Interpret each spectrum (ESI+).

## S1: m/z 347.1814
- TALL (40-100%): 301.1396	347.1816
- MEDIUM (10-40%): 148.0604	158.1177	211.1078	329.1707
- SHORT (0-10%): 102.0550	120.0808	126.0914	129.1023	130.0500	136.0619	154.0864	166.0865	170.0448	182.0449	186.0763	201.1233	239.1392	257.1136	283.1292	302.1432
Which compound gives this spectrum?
C15H27N2O7+; most likely C15H26N2O7 as [M+H]+. No structure assigned. Observed at 0.7 min.
Peaks:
- 102.0550 C4H8NO2+
- 126.0914 C7H12NO+
- 129.1023 C6H13N2O+
- 130.0500 C5H8NO3+
- 148.0604 C5H10NO4+ (loss of C10H17NO3)
- 154.0864 C8H12NO2+ (loss of C7H15NO5)
- 158.1177 C8H16NO2+ (loss of C7H11NO5)
- 166.0865 C9H12NO2+ (loss of C6H15NO5)
- 170.0448 C7H8NO4+ (loss of C8H19NO3)
- 182.0449 C8H8NO4+ (loss of C7H19NO3)
- 186.0763 C8H12NO4+ (loss of C7H15NO3)
- 201.1233 C9H17N2O3+ (loss of C6H10O4)
- 211.1078 C10H15N2O3+ (loss of C5H12O4)
- 239.1392 C12H19N2O3+ (loss of C3H8O4)
- 257.1136 C11H17N2O5+ (loss of C4H10O2)
- 283.1292 C13H19N2O5+ (loss of C2H8O2)
- 301.1396 C13H21N2O6+ (loss of C2H6O)
- 329.1707 C15H25N2O6+ (loss of H2O)
- 347.1816 precursor

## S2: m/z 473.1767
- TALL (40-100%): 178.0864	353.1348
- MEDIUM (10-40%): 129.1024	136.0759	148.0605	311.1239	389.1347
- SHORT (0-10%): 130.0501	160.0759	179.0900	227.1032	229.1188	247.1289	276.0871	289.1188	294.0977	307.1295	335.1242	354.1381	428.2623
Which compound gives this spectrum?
C20H29N2O11+; most likely C20H28N2O11 as [M+H]+. No structure assigned. Likely class: Carboxylic acids and derivatives. Observed at 0.7 min.
Peaks:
- 129.1024 C6H13N2O+
- 130.0501 C5H8NO3+
- 136.0759 C8H10NO+
- 148.0605 C5H10NO4+
- 160.0759 C10H10NO+
- 178.0864 C10H12NO2+
- 227.1032 C10H15N2O4+
- 229.1188 C10H17N2O4+
- 247.1289 C10H19N2O5+
- 276.0871 C14H14NO5+ (loss of C6H15NO6)
- 289.1188 C15H17N2O4+ (loss of C5H12O7)
- 294.0977 C14H16NO6+ (loss of C6H13NO5)
- 307.1295 C15H19N2O5+ (loss of C5H10O6)
- 311.1239 C14H19N2O6+ (loss of C6H10O5)
- 335.1242 C16H19N2O6+ (loss of C4H10O5)
- 353.1348 C16H21N2O7+ (loss of C4H8O4)
- 389.1347 C19H21N2O7+ (loss of CH8O4)

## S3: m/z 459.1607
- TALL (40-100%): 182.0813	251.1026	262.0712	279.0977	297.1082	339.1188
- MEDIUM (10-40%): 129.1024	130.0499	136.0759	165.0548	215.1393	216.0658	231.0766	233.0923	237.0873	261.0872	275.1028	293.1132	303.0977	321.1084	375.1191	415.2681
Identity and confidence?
C19H27N2O11+; most likely C19H26N2O11 as [M+H]+. No structure assigned. Likely class: Carboxylic acids and derivatives. Observed at 0.7 min.
Peaks:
- 129.1024 C6H13N2O+
- 130.0499 C5H8NO3+
- 136.0759 C8H10NO+
- 165.0548 C9H9O3+
- 182.0813 C9H12NO3+
- 215.1393 C10H19N2O3+
- 216.0658 C12H10NO3+
- 231.0766 C12H11N2O3+
- 233.0923 C12H13N2O3+
- 237.0873 C11H13N2O4+
- 251.1026 C12H15N2O4+
- 261.0872 C13H13N2O4+ (loss of C6H14O7)
- 262.0712 C13H12NO5+ (loss of C6H15NO6)
- 275.1028 C14H15N2O4+ (loss of C5H12O7)
- 279.0977 C13H15N2O5+ (loss of C6H12O6)
- 293.1132 C14H17N2O5+ (loss of C5H10O6)
- 297.1082 C13H17N2O6+ (loss of C6H10O5)
- 321.1084 C15H17N2O6+ (loss of C4H10O5)
- 339.1188 C15H19N2O7+ (loss of C4H8O4)
- 375.1191 C18H19N2O7+ (loss of CH8O4)

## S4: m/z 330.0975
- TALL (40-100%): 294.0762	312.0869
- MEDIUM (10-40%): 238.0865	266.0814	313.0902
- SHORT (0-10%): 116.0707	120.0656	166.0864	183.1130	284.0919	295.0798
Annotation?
C17H16NO6+; most likely C17H15NO6 as [M+H]+. No structure assigned. Observed at 0.8 min.
Peaks:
- 116.0707 C5H10NO2+
- 166.0864 C9H12NO2+ (loss of C8H4O4)
- 238.0865 C15H12NO2+ (loss of C2H4O4)
- 266.0814 C16H12NO3+ (loss of CH2O2 + H2O)
- 284.0919 C16H14NO4+ (loss of CH2O2)
- 294.0762 C17H12NO4+ (loss of 2 H2O)
- 312.0869 C17H14NO5+ (loss of H2O)

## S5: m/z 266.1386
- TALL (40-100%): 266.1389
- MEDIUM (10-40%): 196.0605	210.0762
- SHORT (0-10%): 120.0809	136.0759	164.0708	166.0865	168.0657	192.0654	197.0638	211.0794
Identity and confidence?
The ion is C14H20NO4+. Observed at 0.9 min.
Peaks:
- 136.0759 C8H10NO+ (loss of C6H10O3)
- 164.0708 C9H10NO2+ (loss of C5H10O2)
- 166.0865 C9H12NO2+ (loss of C5H8O2)
- 168.0657 C8H10NO3+ (loss of C6H10O)
- 192.0654 C10H10NO3+ (loss of C4H10O)
- 196.0605 C9H10NO4+ (loss of C5H10)
- 210.0762 C10H12NO4+ (loss of C4H8)
- 266.1389 precursor

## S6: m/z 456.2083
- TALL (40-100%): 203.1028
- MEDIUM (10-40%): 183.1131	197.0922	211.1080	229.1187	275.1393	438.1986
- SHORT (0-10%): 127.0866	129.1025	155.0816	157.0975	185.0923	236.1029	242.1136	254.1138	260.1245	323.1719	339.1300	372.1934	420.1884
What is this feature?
C19H30N5O8+; most likely C19H29N5O8 as [M+H]+. No structure assigned. Observed at 0.9 min.
Peaks:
- 127.0866 C6H11N2O+
- 129.1025 C6H13N2O+
- 155.0816 C7H11N2O2+
- 157.0975 C7H13N2O2+
- 183.1131 C9H15N2O2+
- 185.0923 C8H13N2O3+
- 197.0922 C9H13N2O3+
- 203.1028 C8H15N2O4+
- 211.1080 C10H15N2O3+
- 229.1187 C10H17N2O4+
- 236.1029 C11H14N3O3+
- 242.1136 C10H16N3O4+
- 254.1138 C11H16N3O4+
- 260.1245 C10H18N3O5+ (loss of C9H12N2O3)
- 275.1393 C15H19N2O3+ (loss of C4H11N3O5)
- 323.1719 C15H23N4O4+ (loss of C4H7NO4)
- 339.1300 C14H19N4O6+ (loss of C5H11NO2)
- 420.1884 C19H26N5O6+ (loss of 2 H2O)
- 438.1986 C19H28N5O7+ (loss of H2O)

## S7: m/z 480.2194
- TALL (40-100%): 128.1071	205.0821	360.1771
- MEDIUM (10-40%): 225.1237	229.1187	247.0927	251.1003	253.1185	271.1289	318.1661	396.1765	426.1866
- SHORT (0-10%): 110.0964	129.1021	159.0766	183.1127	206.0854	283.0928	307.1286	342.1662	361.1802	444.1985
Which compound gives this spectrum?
C19H34N3O11+; most likely C19H33N3O11 as [M+H]+. No structure assigned. Observed at 0.9 min.
Peaks:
- 110.0964 C7H12N+
- 128.1071 C7H14NO+
- 129.1021 C6H13N2O+
- 159.0766 C6H11N2O3+
- 183.1127 C9H15N2O2+
- 205.0821 C7H13N2O5+
- 225.1237 C11H17N2O3+
- 229.1187 C10H17N2O4+
- 247.0927 C9H15N2O6+
- 253.1185 C12H17N2O4+
- 271.1289 C12H19N2O5+
- 318.1661 C13H24N3O6+ (loss of C6H10O5)
- 342.1662 C15H24N3O6+ (loss of C4H10O5)
- 360.1771 C15H26N3O7+ (loss of C4H8O4)
- 396.1765 C18H26N3O7+ (loss of CH8O4)
- 426.1866 C19H28N3O8+ (loss of 3 H2O)
- 444.1985 C19H30N3O9+ (loss of 2 H2O)

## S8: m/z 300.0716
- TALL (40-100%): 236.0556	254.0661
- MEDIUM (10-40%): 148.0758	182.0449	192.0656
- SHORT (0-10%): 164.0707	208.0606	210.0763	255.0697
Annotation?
C12H14NO8+; most likely C12H13NO8 as [M+H]+. No structure assigned. Likely class: Carboxylic acids and derivatives. Observed at 1.0 min.
Peaks:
- 148.0758 C9H10NO+ (loss of C3H4O7)
- 164.0707 C9H10NO2+ (loss of C3H4O6)
- 182.0449 C8H8NO4+ (loss of C4H6O4)
- 192.0656 C10H10NO3+ (loss of C2H4O5)
- 208.0606 C10H10NO4+ (loss of C2H4O4)
- 210.0763 C10H12NO4+ (loss of C2H2O4)
- 236.0556 C11H10NO5+ (loss of CH2O2 + H2O)
- 254.0661 C11H12NO6+ (loss of CH2O2)

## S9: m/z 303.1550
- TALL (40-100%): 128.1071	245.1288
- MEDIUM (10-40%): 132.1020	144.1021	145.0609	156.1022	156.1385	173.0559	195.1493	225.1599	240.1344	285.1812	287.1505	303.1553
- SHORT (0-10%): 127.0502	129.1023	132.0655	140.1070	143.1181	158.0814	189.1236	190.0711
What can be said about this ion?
C13H23N2O6+; most likely C13H22N2O6 as [M+H]+. No structure assigned. Observed at 1.0 min.
Peaks:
- 127.0502 C5H7N2O2+ (loss of C8H16O4)
- 128.1071 C7H14NO+ (loss of C6H9NO5)
- 129.1023 C6H13N2O+ (loss of C7H10O5)
- 132.0655 C5H10NO3+ (loss of C8H13NO3)
- 132.1020 C6H14NO2+ (loss of C7H9NO4)
- 140.1070 C8H14NO+ (loss of C5H9NO5)
- 143.1181 C7H15N2O+ (loss of C6H8O5)
- 144.1021 C7H14NO2+ (loss of C6H9NO4)
- 145.0609 C5H9N2O3+ (loss of C8H14O3)
- 156.1022 C8H14NO2+ (loss of C5H9NO4)
- 156.1385 C9H18NO+ (loss of C4H5NO5)
- 158.0814 C7H12NO3+ (loss of C6H11NO3)
- 173.0559 C6H9N2O4+ (loss of C7H14O2)
- 189.1236 C8H17N2O3+ (loss of C5H6O3)
- 190.0711 C7H12NO5+ (loss of C6H11NO)
- 195.1493 C11H19N2O+ (loss of C2H4O5)
- 225.1599 C12H21N2O2+ (loss of CH2O4)
- 303.1553 precursor

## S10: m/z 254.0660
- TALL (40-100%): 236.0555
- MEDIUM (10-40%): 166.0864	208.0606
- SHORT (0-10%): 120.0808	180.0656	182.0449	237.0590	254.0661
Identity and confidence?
C11H12NO6+; most likely C11H11NO6 as [M+H]+. No structure assigned. Observed at 1.1 min.
Peaks:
- 166.0864 C9H12NO2+ (loss of C2O4)
- 180.0656 C9H10NO3+ (loss of C2H2O3)
- 182.0449 C8H8NO4+ (loss of C3H4O2)
- 208.0606 C10H10NO4+ (loss of CH2O2)
- 236.0555 C11H10NO5+ (loss of H2O)
- 254.0661 precursor

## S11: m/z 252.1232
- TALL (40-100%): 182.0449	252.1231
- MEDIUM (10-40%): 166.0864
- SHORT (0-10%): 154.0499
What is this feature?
C13H18NO4+; most likely C13H17NO4 as [M+H]+. No structure assigned. Observed at 1.1 min.
Peaks:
- 154.0499 C7H8NO3+ (loss of C6H10O)
- 166.0864 C9H12NO2+ (loss of C4H6O2)
- 182.0449 C8H8NO4+ (loss of C5H10)
- 252.1231 precursor

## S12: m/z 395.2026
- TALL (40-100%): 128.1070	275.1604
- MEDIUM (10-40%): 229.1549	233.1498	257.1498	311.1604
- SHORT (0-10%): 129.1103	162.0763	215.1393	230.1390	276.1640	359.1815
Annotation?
Ion formula probably C16H31N2O9+. This ion alone may not settle the call. Observed at 1.4 min.
Peaks:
- 128.1070 C7H14NO+
- 162.0763 C6H12NO4+
- 215.1393 C10H19N2O3+ (loss of C6H12O6)
- 229.1549 C11H21N2O3+ (loss of C5H10O6)
- 230.1390 C11H20NO4+ (loss of C5H11NO5)
- 233.1498 C10H21N2O4+ (loss of C6H10O5)
- 257.1498 C12H21N2O4+ (loss of C4H10O5)
- 275.1604 C12H23N2O5+ (loss of C4H8O4)
- 311.1604 C15H23N2O5+ (loss of CH8O4)
- 359.1815 C16H27N2O7+ (loss of 2 H2O)

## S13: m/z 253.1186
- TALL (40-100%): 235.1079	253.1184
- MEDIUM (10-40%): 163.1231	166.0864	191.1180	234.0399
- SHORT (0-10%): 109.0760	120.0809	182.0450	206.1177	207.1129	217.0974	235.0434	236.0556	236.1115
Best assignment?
The ion is C12H17N2O4+. Observed at 1.4 min.
Peaks:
- 109.0760 C6H9N2+ (loss of C6H8O4)
- 163.1231 C10H15N2+ (loss of C2H2O4)
- 166.0864 C9H12NO2+ (loss of C3H5NO2)
- 182.0450 C8H8NO4+ (loss of C4H9N)
- 191.1180 C11H15N2O+ (loss of CH2O3)
- 207.1129 C11H15N2O2+ (loss of CH2O2)
- 217.0974 C12H13N2O2+ (loss of 2 H2O)
- 235.1079 C12H15N2O3+ (loss of H2O)
- 253.1184 precursor

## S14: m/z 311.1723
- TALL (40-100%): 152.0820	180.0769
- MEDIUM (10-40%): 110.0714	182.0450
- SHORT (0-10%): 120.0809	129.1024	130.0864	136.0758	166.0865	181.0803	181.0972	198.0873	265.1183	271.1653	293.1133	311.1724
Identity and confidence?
C14H23N4O4+; most likely C14H22N4O4 as [M+H]+. No structure assigned. Likely class: Carboxylic acids and derivatives. Observed at 1.5 min.
Peaks:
- 110.0714 C5H8N3+
- 129.1024 C6H13N2O+ (loss of C8H10N2O3)
- 130.0864 C6H12NO2+ (loss of C8H11N3O2)
- 136.0758 C8H10NO+ (loss of C6H13N3O3)
- 152.0820 C7H10N3O+ (loss of C7H13NO3)
- 166.0865 C9H12NO2+ (loss of C5H11N3O2)
- 180.0769 C8H10N3O2+ (loss of C6H13NO2)
- 181.0972 C9H13N2O2+ (loss of C5H10N2O2)
- 182.0450 C8H8NO4+ (loss of C6H15N3)
- 198.0873 C8H12N3O3+ (loss of C6H11NO)
- 265.1183 C13H17N2O4+ (loss of CH6N2)
- 271.1653 C13H23N2O4+ (loss of CN2)
- 311.1724 precursor
Chance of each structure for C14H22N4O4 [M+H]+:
- CC(=O)NC(Cc1cnc[nH]1)C(=O)NC(CC(C)C)C(=O)O (in silico): 0.06
- CCC(C)C(NC(=O)C(Cc1cnc[nH]1)NC(C)=O)C(=O)O (in silico): 0.05
- other: 0.89

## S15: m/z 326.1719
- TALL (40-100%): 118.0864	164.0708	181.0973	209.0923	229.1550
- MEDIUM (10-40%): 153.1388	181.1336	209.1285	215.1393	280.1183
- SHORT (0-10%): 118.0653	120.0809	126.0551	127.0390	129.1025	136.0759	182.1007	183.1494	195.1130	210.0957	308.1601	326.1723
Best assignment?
C15H24N3O5+; most likely C15H23N3O5 as [M+H]+. No structure assigned. Observed at 1.7 min.
Peaks:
- 118.0653 C8H8N+
- 118.0864 C5H12NO2+
- 126.0551 C6H8NO2+
- 127.0390 C6H7O3+ (loss of C9H17N3O2)
- 129.1025 C6H13N2O+ (loss of C9H11NO4)
- 136.0759 C8H10NO+ (loss of C7H14N2O4)
- 153.1388 C9H17N2+ (loss of C6H7NO5)
- 164.0708 C9H10NO2+ (loss of C6H14N2O3)
- 181.0973 C9H13N2O2+ (loss of C6H11NO3)
- 181.1336 C10H17N2O+ (loss of C5H7NO4)
- 183.1494 C10H19N2O+ (loss of C5H5NO4)
- 195.1130 C10H15N2O2+ (loss of C5H9NO3)
- 209.0923 C10H13N2O3+ (loss of C5H11NO2)
- 209.1285 C11H17N2O2+ (loss of C4H7NO3)
- 215.1393 C10H19N2O3+ (loss of C5H5NO2)
- 229.1550 C11H21N2O3+ (loss of C4H3NO2)
- 280.1183 C14H18NO5+ (loss of CH6N2)
- 308.1601 C15H22N3O4+ (loss of H2O)
- 326.1723 precursor

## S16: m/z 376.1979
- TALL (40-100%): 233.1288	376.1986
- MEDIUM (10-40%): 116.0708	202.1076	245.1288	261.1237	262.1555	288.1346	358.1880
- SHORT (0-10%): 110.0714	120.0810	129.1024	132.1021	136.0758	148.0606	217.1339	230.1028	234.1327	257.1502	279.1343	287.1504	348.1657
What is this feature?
C18H26N5O4+; most likely C18H25N5O4 as [M+H]+. No structure assigned. Observed at 1.8 min.
Peaks:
- 110.0714 C5H8N3+
- 116.0708 C5H10NO2+
- 129.1024 C6H13N2O+
- 132.1021 C6H14NO2+
- 136.0758 C8H10NO+
- 148.0606 C5H10NO4+
- 202.1076 C9H16NO4+ (loss of C9H10N4)
- 217.1339 C13H17N2O+ (loss of C5H9N3O3)
- 230.1028 C11H12N5O+ (loss of C7H14O3)
- 233.1288 C13H17N2O2+ (loss of C5H9N3O2)
- 245.1288 C14H17N2O2+ (loss of C4H9N3O2)
- 257.1502 C12H21N2O4+ (loss of C6H5N3)
- 261.1237 C14H17N2O3+ (loss of C4H9N3O)
- 262.1555 C14H20N3O2+ (loss of C4H6N2O2)
- 279.1343 C14H19N2O4+ (loss of C4H7N3)
- 287.1504 C15H19N4O2+ (loss of C3H7NO2)
- 288.1346 C15H18N3O3+ (loss of C3H8N2O)
- 348.1657 C16H22N5O4+ (loss of C2H4)
- 358.1880 C18H24N5O3+ (loss of H2O)
- 376.1986 precursor

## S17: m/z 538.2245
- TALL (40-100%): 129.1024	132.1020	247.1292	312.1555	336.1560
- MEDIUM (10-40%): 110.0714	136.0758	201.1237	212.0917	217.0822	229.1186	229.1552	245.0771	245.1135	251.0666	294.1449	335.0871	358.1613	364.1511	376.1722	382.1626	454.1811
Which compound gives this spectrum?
C21H36N3O13+; most likely C21H35N3O13 as [M+H]+. No structure assigned. Observed at 1.8 min.
Peaks:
- 110.0714 C5H8N3+
- 129.1024 C6H13N2O+
- 132.1020 C6H14NO2+
- 136.0758 C8H10NO+
- 201.1237 C9H17N2O3+
- 212.0917 C10H14NO4+
- 217.0822 C8H13N2O5+
- 229.1186 C10H17N2O4+
- 229.1552 C11H21N2O3+
- 245.0771 C9H13N2O6+
- 245.1135 C10H17N2O5+
- 247.1292 C10H19N2O5+
- 251.0666 C11H11N2O5+
- 294.1449 C14H20N3O4+
- 312.1555 C14H22N3O5+
- 336.1560 C18H24O6+•
- 358.1613 C15H24N3O7+ (loss of C6H12O6)
- 364.1511 C19H24O7+•
- 376.1722 C15H26N3O8+ (loss of C6H10O5)
- 382.1626 C19H26O8+•
- 454.1811 C20H28N3O9+ (loss of CH8O4)

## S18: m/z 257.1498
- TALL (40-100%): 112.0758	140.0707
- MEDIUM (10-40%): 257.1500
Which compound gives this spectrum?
The ion is C12H21N2O4+. Likely class: Carboxylic acids and derivatives. May be an in-source fragment. Observed at 1.8 min.
Peaks:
- 112.0758 C6H10NO+ (loss of C6H11NO3)
- 140.0707 C7H10NO2+ (loss of C5H11NO2)
- 257.1500 precursor

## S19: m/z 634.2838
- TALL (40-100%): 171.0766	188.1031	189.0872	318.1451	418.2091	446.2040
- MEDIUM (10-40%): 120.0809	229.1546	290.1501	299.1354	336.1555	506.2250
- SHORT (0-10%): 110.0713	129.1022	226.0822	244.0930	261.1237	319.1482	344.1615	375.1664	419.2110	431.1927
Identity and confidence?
C28H40N7O10+; most likely C28H39N7O10 as [M+H]+. No structure assigned. Observed at 1.8 min.
Peaks:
- 110.0713 C5H8N3+
- 129.1022 C6H13N2O+
- 171.0766 C7H11N2O3+
- 188.1031 C7H14N3O3+
- 189.0872 C7H13N2O4+
- 226.0822 C9H12N3O4+
- 229.1546 C11H21N2O3+
- 244.0930 C9H14N3O5+
- 261.1237 C14H17N2O3+
- 290.1501 C15H20N3O3+
- 299.1354 C12H19N4O5+
- 318.1451 C16H20N3O4+
- 336.1555 C16H22N3O5+
- 506.2250 C23H32N5O8+ (loss of C5H8N2O2)

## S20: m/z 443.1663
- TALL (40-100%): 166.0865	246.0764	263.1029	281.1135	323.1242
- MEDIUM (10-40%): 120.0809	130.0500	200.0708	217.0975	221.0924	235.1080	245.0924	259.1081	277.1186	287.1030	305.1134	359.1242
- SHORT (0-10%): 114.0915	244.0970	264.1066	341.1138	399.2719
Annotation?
C19H27N2O10+; most likely C19H26N2O10 as [M+H]+. No structure assigned. Likely class: Carboxylic acids and derivatives. Observed at 1.9 min.
Peaks:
- 114.0915 C6H12NO+
- 130.0500 C5H8NO3+
- 166.0865 C9H12NO2+
- 200.0708 C12H10NO2+
- 217.0975 C12H13N2O2+
- 221.0924 C11H13N2O3+
- 235.1080 C12H15N2O3+
- 244.0970 C14H14NO3+ (loss of C5H13NO7)
- 245.0924 C13H13N2O3+ (loss of C6H14O7)
- 246.0764 C13H12NO4+ (loss of C6H15NO6)
- 259.1081 C14H15N2O3+ (loss of C5H12O7)
- 263.1029 C13H15N2O4+ (loss of C6H12O6)
- 277.1186 C14H17N2O4+ (loss of C5H10O6)
- 281.1135 C13H17N2O5+ (loss of C6H10O5)
- 305.1134 C15H17N2O5+ (loss of C4H10O5)
- 323.1242 C15H19N2O6+ (loss of C4H8O4)
- 341.1138 C18H17N2O5+ (loss of CH10O5)
- 359.1242 C18H19N2O6+ (loss of CH8O4)

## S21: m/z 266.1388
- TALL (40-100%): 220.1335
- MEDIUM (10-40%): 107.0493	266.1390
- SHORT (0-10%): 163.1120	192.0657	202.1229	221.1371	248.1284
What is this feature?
The ion is C14H20NO4+. Likely class: Organooxygen compounds. Observed at 2.0 min.
Peaks:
- 107.0493 C7H7O+ (loss of C7H13NO3)
- 163.1120 C11H15O+ (loss of C3H5NO3)
- 192.0657 C10H10NO3+ (loss of C4H10O)
- 202.1229 C13H16NO+ (loss of CH2O2 + H2O)
- 220.1335 C13H18NO2+ (loss of CH2O2)
- 248.1284 C14H18NO3+ (loss of H2O)
- 266.1390 precursor

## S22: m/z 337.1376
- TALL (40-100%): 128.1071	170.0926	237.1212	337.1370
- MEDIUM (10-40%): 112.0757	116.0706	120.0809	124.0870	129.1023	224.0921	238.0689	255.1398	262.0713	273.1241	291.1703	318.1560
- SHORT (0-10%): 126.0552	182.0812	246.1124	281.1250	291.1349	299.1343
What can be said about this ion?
C14H22N2NaO6+; most likely C14H22N2O6 as [M+Na]+. No structure assigned. This ion alone may not settle the call. Observed at 2.1 min.
Peaks:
- 112.0757 C6H10NO+
- 116.0706 C5H10NO2+
- 126.0552 C6H8NO2+
- 128.1071 C7H14NO+
- 129.1023 C6H13N2O+
- 182.0812 C9H12NO3+ (loss of C5H10NNaO3)
- 224.0921 C11H14NO4+ (loss of C3H8NNaO2)
- 237.1212 C10H18N2NaO3+ (loss of C4H4O3)
- 238.0689 C9H13NNaO5+ (loss of C5H9NO)
- 246.1124 C14H16NO3+ (loss of H6NNaO3)
- 337.1370 precursor

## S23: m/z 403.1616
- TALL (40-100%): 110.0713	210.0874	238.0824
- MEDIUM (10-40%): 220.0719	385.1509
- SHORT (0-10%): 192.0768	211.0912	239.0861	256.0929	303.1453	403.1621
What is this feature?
C19H23N4O6+; most likely C19H22N4O6 as [M+H]+. No structure assigned. Likely class: Carboxylic acids and derivatives. Observed at 2.1 min.
Peaks:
- 110.0713 C5H8N3+
- 192.0768 C9H10N3O2+
- 210.0874 C9H12N3O3+ (loss of C10H11NO3)
- 220.0719 C10H10N3O3+ (loss of C9H13NO3)
- 238.0824 C10H12N3O4+ (loss of C9H11NO2)
- 256.0929 C10H14N3O5+ (loss of C9H9NO)
- 303.1453 C15H19N4O3+ (loss of C4H4O3)
- 385.1509 C19H21N4O5+ (loss of H2O)
- 403.1621 precursor
Chance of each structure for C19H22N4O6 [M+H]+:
- O=C(O)CCC(=O)NC(Cc1cnc[nH]1)C(=O)NC(Cc1ccccc1)C(=O)O (in silico): 0.17
- other: 0.83

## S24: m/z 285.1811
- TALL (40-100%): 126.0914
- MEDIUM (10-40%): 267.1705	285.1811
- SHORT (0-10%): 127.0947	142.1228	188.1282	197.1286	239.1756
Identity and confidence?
C14H25N2O4+; most likely C14H24N2O4 as [M+H]+. No structure assigned. Observed at 2.1 min.
Peaks:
- 126.0914 C7H12NO+ (loss of C7H13NO3)
- 142.1228 C8H16NO+ (loss of C6H9NO3)
- 188.1282 C9H18NO3+ (loss of C5H7NO)
- 197.1286 C10H17N2O2+ (loss of C4H8O2)
- 239.1756 C13H23N2O2+ (loss of CH2O2)
- 267.1705 C14H23N2O3+ (loss of H2O)
- 285.1811 precursor

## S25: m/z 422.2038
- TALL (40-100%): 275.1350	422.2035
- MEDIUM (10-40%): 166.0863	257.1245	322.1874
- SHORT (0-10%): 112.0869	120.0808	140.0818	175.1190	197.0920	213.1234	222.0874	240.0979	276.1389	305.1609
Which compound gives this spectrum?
C19H28N5O6+; most likely C19H27N5O6 as [M+H]+. No structure assigned. Likely class: Carboxylic acids and derivatives. Observed at 2.1 min.
Peaks:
- 112.0869 C5H10N3+
- 140.0818 C6H10N3O+
- 166.0863 C9H12NO2+
- 175.1190 C6H15N4O2+
- 197.0920 C9H13N2O3+
- 213.1234 C10H17N2O3+
- 222.0874 C10H12N3O3+
- 240.0979 C10H14N3O4+ (loss of C9H14N2O2)
- 257.1245 C10H17N4O4+ (loss of C9H11NO2)
- 275.1350 C10H19N4O5+ (loss of C9H9NO)
- 305.1609 C15H21N4O3+ (loss of C4H7NO3)
- 322.1874 C15H24N5O3+ (loss of C4H4O3)
- 422.2035 precursor

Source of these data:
Source: Lysinibacillus sp. YR326
MS platform: Q Exactive
Method: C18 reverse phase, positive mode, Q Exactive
Strain: Lysinibacillus sp. YR326
Material: culture supernatant
Extract: methanol-water (1:1)
Medium: R2A
Dataset: Populus trees 153 microbial isolates
Tags: Populus tree, Plant-microbiome
